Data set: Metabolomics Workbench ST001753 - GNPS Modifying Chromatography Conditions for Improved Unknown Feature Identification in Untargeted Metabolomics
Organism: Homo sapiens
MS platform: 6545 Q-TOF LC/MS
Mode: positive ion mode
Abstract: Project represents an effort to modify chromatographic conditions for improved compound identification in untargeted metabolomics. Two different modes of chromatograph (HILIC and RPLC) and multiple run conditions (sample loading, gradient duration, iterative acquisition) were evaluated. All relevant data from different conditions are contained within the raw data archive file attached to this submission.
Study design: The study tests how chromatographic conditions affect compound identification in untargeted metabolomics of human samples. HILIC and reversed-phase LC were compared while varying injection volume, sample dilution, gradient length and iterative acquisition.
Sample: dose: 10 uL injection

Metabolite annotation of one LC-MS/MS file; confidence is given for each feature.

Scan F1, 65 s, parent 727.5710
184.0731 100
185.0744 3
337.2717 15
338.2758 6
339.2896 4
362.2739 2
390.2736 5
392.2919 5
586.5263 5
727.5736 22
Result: Level 3: SM 36:3;O2 | C41H79N2O6P | [M+H]+.
Peaks: m/z 184.0731 C5H15NO4P+ | m/z 390.2736 C20H41NO4P+ | m/z 727.5736 C41H80N2O6P+ precursor

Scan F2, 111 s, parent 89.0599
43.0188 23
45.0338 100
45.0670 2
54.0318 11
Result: Ion formula C4H9O2+; adduct and structure open.
Peaks: m/z 43.0188 C2H3O+ (C2H6O lost) | m/z 45.0338 C2H5O+ (C2H4O lost)

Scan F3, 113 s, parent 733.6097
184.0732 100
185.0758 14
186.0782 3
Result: No confident match or formula.

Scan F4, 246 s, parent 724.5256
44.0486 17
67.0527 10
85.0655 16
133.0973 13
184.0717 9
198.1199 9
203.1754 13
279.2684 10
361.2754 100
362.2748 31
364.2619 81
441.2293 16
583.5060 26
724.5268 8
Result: Ion formula C41H75NO7P+; adduct and structure open. Class: Glycerophospholipids.
Peaks: m/z 44.0486 C2H6N+ | m/z 85.0655 C5H9O+ | m/z 184.0717 C5H15NO4P+ | m/z 279.2684 C19H35O+ | m/z 441.2293 C22H36NO6P+• | m/z 583.5060 C39H67O3+ (C2H8NO4P lost) | m/z 724.5268 C41H75NO7P+ precursor

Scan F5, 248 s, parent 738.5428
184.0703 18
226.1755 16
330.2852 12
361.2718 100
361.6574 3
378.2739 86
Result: Ion formula C42H77NO7P+; adduct and structure open. Class: Glycerophospholipids.
Peaks: m/z 361.2718 C23H37O3+ | m/z 378.2739 C19H41NO4P+

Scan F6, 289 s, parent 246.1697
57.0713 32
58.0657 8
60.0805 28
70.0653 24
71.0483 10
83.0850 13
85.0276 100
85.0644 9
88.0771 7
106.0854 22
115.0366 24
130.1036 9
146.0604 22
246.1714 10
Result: Ion formula C12H24NO4+; adduct and structure open. Class: Fatty Acyls.
Peaks: m/z 58.0657 C3H8N+ (C9H16O4 lost) | m/z 60.0805 C3H10N+ (C9H14O4 lost) | m/z 70.0653 C4H8N+ (C8H16O4 lost) | m/z 71.0483 C4H7O+ (C8H17NO3 lost) | m/z 83.0850 C6H11+ (C6H13NO4 lost) | m/z 85.0276 C4H5O2+ (C8H19NO2 lost) | m/z 85.0644 C5H9O+ (C7H15NO3 lost) | m/z 106.0854 C4H12NO2+ (C8H12O2 lost) | m/z 246.1714 C12H24NO4+ precursor

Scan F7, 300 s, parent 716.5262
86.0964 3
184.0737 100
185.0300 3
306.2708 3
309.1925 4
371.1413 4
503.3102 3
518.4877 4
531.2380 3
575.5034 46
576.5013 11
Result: Ion formula C39H75NO8P+; adduct and structure open. Class: Glycerophospholipids.
Peaks: m/z 184.0737 C5H15NO4P+ | m/z 575.5034 C37H67O4+ (C2H8NO4P lost)

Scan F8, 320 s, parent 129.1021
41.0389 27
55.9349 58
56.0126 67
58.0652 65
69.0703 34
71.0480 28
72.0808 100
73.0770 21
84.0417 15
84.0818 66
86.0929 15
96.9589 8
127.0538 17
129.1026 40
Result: Ion C6H13N2O+, likely [M+H]+ of C6H12N2O; structure open.
Peaks: m/z 41.0389 C3H5+ (C3H8N2O lost) | m/z 56.0126 C2H2NO+ (C4H11N lost) | m/z 58.0652 C3H8N+ (C3H5NO lost) | m/z 69.0703 C5H9+ (CH4N2O lost) | m/z 71.0480 C4H7O+ (C2H6N2 lost) | m/z 72.0808 C4H10N+ (C2H3NO lost) | m/z 73.0770 C3H9N2+ (C3H4O lost) | m/z 84.0818 C5H10N+ (CH3NO lost) | m/z 129.1026 C6H13N2O+ precursor

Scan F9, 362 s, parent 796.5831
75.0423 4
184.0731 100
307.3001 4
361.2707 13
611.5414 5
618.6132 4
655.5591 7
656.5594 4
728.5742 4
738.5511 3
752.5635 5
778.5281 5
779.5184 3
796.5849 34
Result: Ion formula C45H83NO8P+; adduct and structure open. Class: Glycerophospholipids.
Peaks: m/z 184.0731 C5H15NO4P+ | m/z 307.3001 C21H39O+ | m/z 361.2707 C23H37O3+ | m/z 611.5414 C41H71O3+ (C4H12NO5P lost) | m/z 656.5594 C42H74NO4+ (C3H9O4P lost) | m/z 752.5635 C43H79NO7P+ (C2H4O lost) | m/z 796.5849 C45H83NO8P+ precursor

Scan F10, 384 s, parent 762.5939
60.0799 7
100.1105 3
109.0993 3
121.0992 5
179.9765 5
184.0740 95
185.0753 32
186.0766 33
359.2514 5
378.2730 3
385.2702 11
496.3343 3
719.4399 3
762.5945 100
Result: Ion C42H85NO8P+, likely [M+H]+ of C42H84NO8P; structure open. Class: Glycerophospholipids.
Peaks: m/z 60.0799 C3H10N+ | m/z 184.0740 C5H15NO4P+ | m/z 186.0766 C8H12NO4+ | m/z 385.2702 C18H42O6P+ | m/z 762.5945 C42H85NO8P+ precursor

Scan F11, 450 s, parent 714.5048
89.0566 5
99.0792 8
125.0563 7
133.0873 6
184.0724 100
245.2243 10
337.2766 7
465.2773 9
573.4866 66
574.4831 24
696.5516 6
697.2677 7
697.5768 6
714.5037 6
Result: Ion formula C39H73NO8P+; adduct and structure open. Class: Glycerophospholipids.
Peaks: m/z 99.0792 C6H11O+ | m/z 184.0724 C5H15NO4P+ | m/z 245.2243 C18H29+ | m/z 573.4866 C37H65O4+ (C2H8NO4P lost) | m/z 574.4831 C36H64NO4+ (C3H9O4P lost) | m/z 714.5037 C39H73NO8P+ precursor

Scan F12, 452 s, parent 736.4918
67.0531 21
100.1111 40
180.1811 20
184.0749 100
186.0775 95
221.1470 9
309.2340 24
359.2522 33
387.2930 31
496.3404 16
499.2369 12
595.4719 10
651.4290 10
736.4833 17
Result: Ion formula C39H72NNaO8P+; adduct and structure open. Class: Glycerophospholipids. This ion alone may not settle the call.
Peaks: m/z 67.0531 C5H7+ | m/z 100.1111 C6H14N+ | m/z 184.0749 C12H10NO+ | m/z 387.2930 C28H37N+• | m/z 736.4833 C39H72NNaO8P+ precursor
